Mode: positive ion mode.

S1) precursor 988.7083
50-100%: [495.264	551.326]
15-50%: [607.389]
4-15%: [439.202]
Not annotated. tR 1416 s.

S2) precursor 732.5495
50-100%: [577.516 [C37H69O4+ (C3H10NO4P lost)]]
15-50%: [57.070 [C4H9+]	58.066 [C3H8N+]	71.086 [C5H11+]	81.070 [C6H9+]	83.086 [C6H11+]	95.086 [C7H11+]	97.101 [C7H13+]	109.101 [C8H13+]	184.073 [C5H15NO4P+]]
4-15%: [55.055 [C4H7+]	67.055 [C5H7+]	69.070 [C5H9+]	85.101 [C6H13+]	111.117 [C8H15+]	121.101 [C9H13+]	123.117 [C9H15+]	135.116 [C10H15+]	137.132 [C10H17+]	151.147 [C11H19+]	239.236 [C16H31O+]	265.251 [C18H33O+]]
0-4%: [149.132	247.242	647.419]
C40H79NO8P+; most likely C40H78NO8P as [M+H]+. No structure assigned. Class: Glycerophospholipids. tR 1416 s.
Structure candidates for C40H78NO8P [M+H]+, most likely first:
- PE-NMe(18:0/16:1(9Z)), CCCCCCC=CCCCCCCCC(=O)OC(COC(=O)CCCCCCCCCCCCCCCCC)COP(=O)(O)OCCNC, p=0.19
- PE-NMe(16:1(9Z)/18:0), CCCCCCC=CCCCCCCCC(=O)OCC(COP(=O)(O)OCCNC)OC(=O)CCCCCCCCCCCCCCCCC, p=0.16
- none of these, p=0.65

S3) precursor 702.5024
50-100%: [561.485 [C36H65O4+ (C2H8NO4P lost)]]
15-50%: [69.070 [C5H9+]	81.070 [C6H9+]	83.086 [C6H11+]	95.086 [C7H11+]	97.101 [C7H13+]	109.101 [C8H13+]	135.116 [C10H15+]	184.073 [C5H15NO4P+]]
4-15%: [55.055 [C4H7+]	57.070 [C4H9+]	67.055 [C5H7+]	107.085 [C8H11+]	111.117 [C8H15+]	121.101 [C9H13+]	123.116 [C9H15+]	137.132 [C10H17+]	149.132 [C11H17+]	163.147 [C12H19+]	219.210 [C16H27+]	233.225 [C17H29+]	237.220 [C16H29O+]	251.236 [C17H31O+]	280.262 [C18H34NO+]	325.272	508.434 [C31H58NO4+ (C7H15O4P lost)]]
0-4%: [93.070	311.256]
The ion is C38H73NO8P+. Class: Glycerophospholipids. tR 1417 s.

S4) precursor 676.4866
50-100%: [521.418 [C32H57O5+ (C4H14NO3P lost)]	535.470 [C34H63O4+ (C2H8NO4P lost)]]
15-50%: [57.070 [C4H9+]	58.066 [C3H8N+]	67.055 [C5H7+]	69.070 [C5H9+]	81.070 [C6H9+]	83.086 [C6H11+]	95.086 [C7H11+]	97.101 [C7H13+]	109.101 [C8H13+]	121.101 [C9H13+]	123.116 [C9H15+]]
4-15%: [55.055 [C4H7+]	71.086 [C5H11+]	85.065 [C5H9O+]	85.101 [C6H13+]	111.117 [C8H15+]	135.116 [C10H15+]	137.132 [C10H17+]	147.116 [C11H15+]	149.132 [C11H17+]	165.127 [C11H17O+]	184.072 [C5H15NO4P+]	237.220 [C16H29O+]	265.251 [C18H33O+]	280.262 [C18H34NO+]	676.491 [C36H71NO8P+ (precursor)]]
The ion is C36H71NO8P+. Class: Glycerophospholipids. tR 1418 s.

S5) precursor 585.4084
50-100%: [145.060 [C5H9N2O3+]	199.132 [C11H19O3+]	210.148 [C12H20NO2+]	238.143 [C13H20NO3+]	325.173]
15-50%: [66.932	106.050 [C3H8NO3+]	115.087 [C5H11N2O+]	135.116 [C10H15+]	153.127 [C10H17O+]	181.122 [C11H17O2+]	228.159 [C12H22NO3+]	256.153	343.185 [C16H27N2O6+]]
4-15%: [69.070 [C5H9+]	81.069 [C6H9+]	89.060	117.074	132.959	136.985	163.070 [C5H11N2O4+]	187.071 [C7H11N2O4+]	358.902]
C31H57N2O8+; most likely C31H56N2O8 as [M+H]+. No structure assigned. Class: Carboxylic acids and derivatives. tR 1418 s.

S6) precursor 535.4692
50-100%: [57.070 [C4H9+]	69.070 [C5H9+]	71.086 [C5H11+]	81.070 [C6H9+]	83.086 [C6H11+]	95.086 [C7H11+]	97.101 [C7H13+]	109.101 [C8H13+]]
15-50%: [55.055 [C4H7+]	67.055 [C5H7+]	85.101 [C6H13+]	93.070 [C7H9+]	111.117 [C8H15+]	121.101 [C9H13+]	123.116 [C9H15+]	135.116 [C10H15+]	137.132 [C10H17+]	535.468 [C34H63O4+ (precursor)]]
4-15%: [79.054 [C6H7+]	107.085 [C8H11+]	125.132 [C9H17+]	149.132 [C11H17+]	151.147 [C11H19+]	163.147 [C12H19+]	219.210 [C16H27+]	237.220 [C16H29O+]	299.061]
0-4%: [225.220]
The ion is C34H63O4+. Class: Glycerolipids. tR 1420 s.

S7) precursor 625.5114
50-100%: [130.049 [C5H8NO3+]]
15-50%: [84.045 [C4H6NO+]	101.071 [C4H9N2O+]	115.086 [C5H11N2O+]	129.065 [C5H9N2O2+]	147.076 [C5H11N2O3+]	254.247 [C16H32NO+]	513.346]
4-15%: [70.065 [C4H8N+]	81.070 [C6H9+]	83.061 [C4H7N2+]	83.086 [C6H11+]	95.085 [C7H11+]	97.101 [C7H13+]	109.102 [C8H13+]	123.117 [C9H15+]	219.210 [C16H27+]	237.220 [C16H29O+]	272.256	366.263 [C21H36NO4+]	383.287	569.406]
0-4%: [135.116]
C36H69N2O6+; most likely C36H68N2O6 as [M+H]+. No structure assigned. Class: Carboxylic acids and derivatives. tR 1421 s.
Structure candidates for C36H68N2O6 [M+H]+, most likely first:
- CC(C)CCCCCCCCCCCC(=O)OC(CCCCCCCCCCC(C)C)CC(=O)NC(CCC(N)=O)C(=O)O (in silico), p=0.11
- CCCCCCCCCCCCCC(CC(=O)NC(CCC(N)=O)C(=O)O)OC(=O)CCCCCCCCCCCC(C)C (in silico), p=0.04
- none of these, p=0.85

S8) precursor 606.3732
50-100%: [465.356 [C28H49O5+ (C2H8NO4P lost)]]
15-50%: [67.055 [C5H7+]	109.101 [C8H13+]	173.116 [C9H17O3+]	184.073 [C5H15NO4P+]]
4-15%: [57.070 [C4H9+]	69.070 [C5H9+]	81.070 [C6H9+]	83.086 [C6H11+]	95.086 [C7H11+]	97.101 [C7H13+]	121.101 [C9H13+]	135.117 [C10H15+]	155.106 [C9H15O2+]	180.138 [C11H18NO+]	219.210 [C16H27+]	237.221 [C16H29O+]	311.255	334.240	352.150 [C14H27NO7P+]]
0-4%: [119.085	137.095]
The ion is C30H57NO9P+. Class: Glycerophospholipids. tR 1421 s.

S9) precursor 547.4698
50-100%: [67.055 [C5H7+]	69.070 [C5H9+]	81.070 [C6H9+]	83.086 [C6H11+]	95.086 [C7H11+]	97.101 [C7H13+]	121.101 [C9H13+]	135.116 [C10H15+]]
15-50%: [55.055 [C4H7+]	57.070 [C4H9+]	93.070 [C7H9+]	107.085 [C8H11+]	109.101 [C8H13+]	111.117 [C8H15+]	123.116 [C9H15+]	137.132 [C10H17+]	149.132 [C11H17+]	219.210 [C16H27+]	237.220 [C16H29O+]	547.468 [C35H63O4+ (precursor)]]
4-15%: [71.086 [C5H11+]	79.054 [C6H7+]	85.065 [C5H9O+]	85.101 [C6H13+]	97.065 [C6H9O+]	111.080 [C7H11O+]	153.127 [C10H17O+]	163.148 [C12H19+]]
The ion is C35H63O4+. Class: Glycerolipids. tR 1423 s.

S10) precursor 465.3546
50-100%: [67.055 [C5H7+]	109.101 [C8H13+]]
15-50%: [69.070 [C5H9+]	81.070 [C6H9+]	83.086 [C6H11+]	95.086 [C7H11+]	121.101 [C9H13+]	173.116 [C9H17O3+]	465.360 [C28H49O5+ (precursor)]]
4-15%: [55.055 [C4H7+]	93.070 [C7H9+]	97.101 [C7H13+]	107.085 [C8H11+]	111.080 [C7H11O+]	111.116 [C8H15+]	123.117 [C9H15+]	135.116 [C10H15+]	137.096 [C9H13O+]	149.132 [C11H17+]	155.106 [C9H15O2+]]
0-4%: [57.070	119.085	137.132	163.147	237.221]
Level 4: C28H49O5+. May be an in-source fragment of S8. tR 1424 s.

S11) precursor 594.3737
50-100%: [453.355 [C27H49O5+ (C2H8NO4P lost)]]
15-50%: [95.086 [C7H11+]	109.101 [C8H13+]	173.116 [C9H17O3+]	184.073 [C5H15NO4P+]	439.303 [C25H43O6+ (C4H14NO3P lost)]]
4-15%: [57.070 [C4H9+]	58.066 [C3H8N+]	67.055 [C5H7+]	69.070 [C5H9+]	71.086 [C5H11+]	81.070 [C6H9+]	83.086 [C6H11+]	85.065 [C5H9O+]	85.101 [C6H13+]	97.101 [C7H13+]	111.117 [C8H15+]	119.085 [C9H11+]	123.117 [C9H15+]	147.116 [C11H15+]	155.106 [C9H15O2+]	180.138 [C11H18NO+]	198.148 [C11H20NO2+]	229.143 [C12H21O4+]	299.256 [C18H35O3+]]
0-4%: [137.132	165.127	352.151]
The ion is C29H57NO9P+. Class: Glycerophospholipids. tR 1425 s.

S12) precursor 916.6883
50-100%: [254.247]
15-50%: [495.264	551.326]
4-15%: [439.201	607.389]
No annotation. tR 1425 s.

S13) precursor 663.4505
50-100%: [495.264 [C30H40O4P+ (C12H24 lost)]]
15-50%: [439.201 [C26H32O4P+]	551.326 [C34H48O4P+ (C8H16 lost)]]
0-4%: [383.139 [C22H24O4P+]	607.388 [C38H56O4P+ (C4H8 lost)]]
Tris(2,4-di-tert-butylphenyl)phosphate, C42H63O4P, [M+H]+, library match (level 2). SMILES CC(C)(C)c1ccc(OP(=O)(Oc2ccc(C(C)(C)C)cc2C(C)(C)C)Oc2ccc(C(C)(C)C)cc2C(C)(C)C)c(C(C)(C)C)c1 Stereochemistry is not determined. Class: Organic phosphoric acids and derivatives. tR 1426 s.

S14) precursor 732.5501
50-100%: [577.516 [C37H69O4+ (C3H10NO4P lost)]]
15-50%: [57.070 [C4H9+]	58.066 [C3H8N+]	71.086 [C5H11+]	81.070 [C6H9+]	83.086 [C6H11+]	95.086 [C7H11+]	97.101 [C7H13+]	109.101 [C8H13+]	184.072 [C5H15NO4P+]]
4-15%: [55.055 [C4H7+]	67.055 [C5H7+]	69.070 [C5H9+]	85.101 [C6H13+]	111.117 [C8H15+]	121.101 [C9H13+]	123.116 [C9H15+]	135.116 [C10H15+]	137.132 [C10H17+]	149.132 [C11H17+]	239.236 [C16H31O+]	247.242 [C18H31+]	265.251 [C18H33O+]]
0-4%: [125.132	151.148	156.041	647.419]
C40H79NO8P+; most likely C40H78NO8P as [M+H]+. No structure assigned. Class: Glycerophospholipids. tR 1427 s.
Structure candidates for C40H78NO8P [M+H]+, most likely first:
- PE-NMe(18:0/16:1(9Z)), CCCCCCC=CCCCCCCCC(=O)OC(COC(=O)CCCCCCCCCCCCCCCCC)COP(=O)(O)OCCNC, p=0.19
- PE-NMe(16:1(9Z)/18:0), CCCCCCC=CCCCCCCCC(=O)OCC(COP(=O)(O)OCCNC)OC(=O)CCCCCCCCCCCCCCCCC, p=0.16
- none of these, p=0.65

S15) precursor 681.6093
50-100%: [115.086 [C5H11N2O+]]
15-50%: [70.065 [C4H8N+]	379.330 [C23H43N2O2+]	496.267	552.330]
4-15%: [116.070 [C5H10NO2+]	361.320 [C23H41N2O+]	380.314 [C23H42NO3+]	397.341 [C23H45N2O3+]	495.264	551.326	608.391]
0-4%: [133.097	265.252	399.356]
C41H81N2O5+; most likely C41H80N2O5 as [M+H]+. No structure assigned. Class: Carboxylic acids and derivatives. tR 1427 s.
Structure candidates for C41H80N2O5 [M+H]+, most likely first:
- CCCCCCCCCCCCCCCCCC(=O)OC(CCCCCCCCCCCCCCC)CC(=O)NC(CCCN)C(=O)O, p=0.43
- CCCCCCCCCCCCCCCCCC(=O)OC(CCCCCCCCC)CCCCCCCC(=O)NC(CCCN)C(=O)O, p=0.06
- none of these, p=0.51

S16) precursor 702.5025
50-100%: [561.485 [C36H65O4+ (C2H8NO4P lost)]]
15-50%: [69.070 [C5H9+]	81.070 [C6H9+]	83.086 [C6H11+]	95.086 [C7H11+]	97.101 [C7H13+]	121.101 [C9H13+]	184.073 [C5H15NO4P+]]
4-15%: [55.055 [C4H7+]	57.070 [C4H9+]	67.055 [C5H7+]	93.070 [C7H9+]	107.085 [C8H11+]	109.101 [C8H13+]	111.117 [C8H15+]	123.117 [C9H15+]	135.116 [C10H15+]	137.132 [C10H17+]	149.132 [C11H17+]	163.147 [C12H19+]	219.210 [C16H27+]	233.225	237.220 [C16H29O+]	251.236 [C17H31O+]	280.262 [C18H34NO+]	325.271	508.434 [C31H58NO4+ (C7H15O4P lost)]]
0-4%: [71.086]
The ion is C38H73NO8P+. Class: Glycerophospholipids. tR 1428 s.

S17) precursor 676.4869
50-100%: [521.418 [C32H57O5+ (C4H14NO3P lost)]	535.470 [C34H63O4+ (C2H8NO4P lost)]]
15-50%: [58.066 [C3H8N+]	67.055 [C5H7+]	69.070 [C5H9+]	81.070 [C6H9+]	83.086 [C6H11+]	95.086 [C7H11+]	97.101 [C7H13+]	109.101 [C8H13+]	123.116 [C9H15+]]
4-15%: [55.055 [C4H7+]	57.070 [C4H9+]	71.049 [C4H7O+]	71.086 [C5H11+]	85.065 [C5H9O+]	85.101 [C6H13+]	111.117 [C8H15+]	121.101 [C9H13+]	135.116 [C10H15+]	137.132 [C10H17+]	147.116 [C11H15+]	149.132 [C11H17+]	165.127 [C11H17O+]	184.072 [C5H15NO4P+]	237.220 [C16H29O+]	265.252 [C18H33O+]	676.491 [C36H71NO8P+ (precursor)]]
The ion is C36H71NO8P+. Class: Glycerophospholipids. tR 1428 s.

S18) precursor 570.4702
50-100%: [76.040 [C2H6NO2+]]
15-50%: [312.252 [C18H34NO3+]]
4-15%: [57.070 [C4H9+]	69.070 [C5H9+]	81.070 [C6H9+]	83.086 [C6H11+]	95.086 [C7H11+]	97.101 [C7H13+]	109.101 [C8H13+]	121.101 [C9H13+]	123.117 [C9H15+]	135.116 [C10H15+]	137.132 [C10H17+]	149.132 [C11H17+]	163.147 [C12H19+]	219.210 [C16H27+]	237.221 [C16H29O+]]
0-4%: [67.055	107.085	111.117	308.294]
Ion formula probably C33H64NO6+. Class: Carboxylic acids and derivatives. tR 1428 s.

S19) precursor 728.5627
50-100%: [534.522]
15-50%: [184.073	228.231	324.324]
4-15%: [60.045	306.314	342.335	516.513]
Not annotated. tR 1429 s.

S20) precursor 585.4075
50-100%: [145.060 [C5H9N2O3+]	199.132 [C11H19O3+]	210.148 [C12H20NO2+]	238.143 [C13H20NO3+]	325.175 [C16H25N2O5+]]
15-50%: [106.050 [C3H8NO3+]	115.086 [C5H11N2O+]	135.116 [C10H15+]	181.122 [C11H17O2+]	228.159 [C12H22NO3+]	256.152	343.186 [C16H27N2O6+]]
4-15%: [60.045 [C2H6NO+]	69.070 [C5H9+]	93.118	95.086 [C7H11+]	109.101 [C8H13+]	131.142 [C8H19O+]	137.063	152.999	153.127 [C10H17O+]	280.094	312.256	425.206]
C31H57N2O8+; most likely C31H56N2O8 as [M+H]+. No structure assigned. Class: Carboxylic acids and derivatives. tR 1429 s.

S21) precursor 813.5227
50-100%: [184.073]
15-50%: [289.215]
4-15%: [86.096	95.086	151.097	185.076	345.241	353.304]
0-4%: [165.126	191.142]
No confident match or formula. tR 1431 s.

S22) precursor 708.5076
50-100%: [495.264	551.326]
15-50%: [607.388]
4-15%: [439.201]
Not annotated. tR 1432 s.

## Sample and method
Source: Lutibacter flavus
Acquired on: Q Exactive Plus
Preparation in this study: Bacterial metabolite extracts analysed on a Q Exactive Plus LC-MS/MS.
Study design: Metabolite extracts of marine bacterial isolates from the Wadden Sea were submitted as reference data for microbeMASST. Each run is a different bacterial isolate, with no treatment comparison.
Run details: setting: Wadden Sea isolate; material: bacterial metabolite extract
Study: microbeMASST submission MPI Bremen
MassIVE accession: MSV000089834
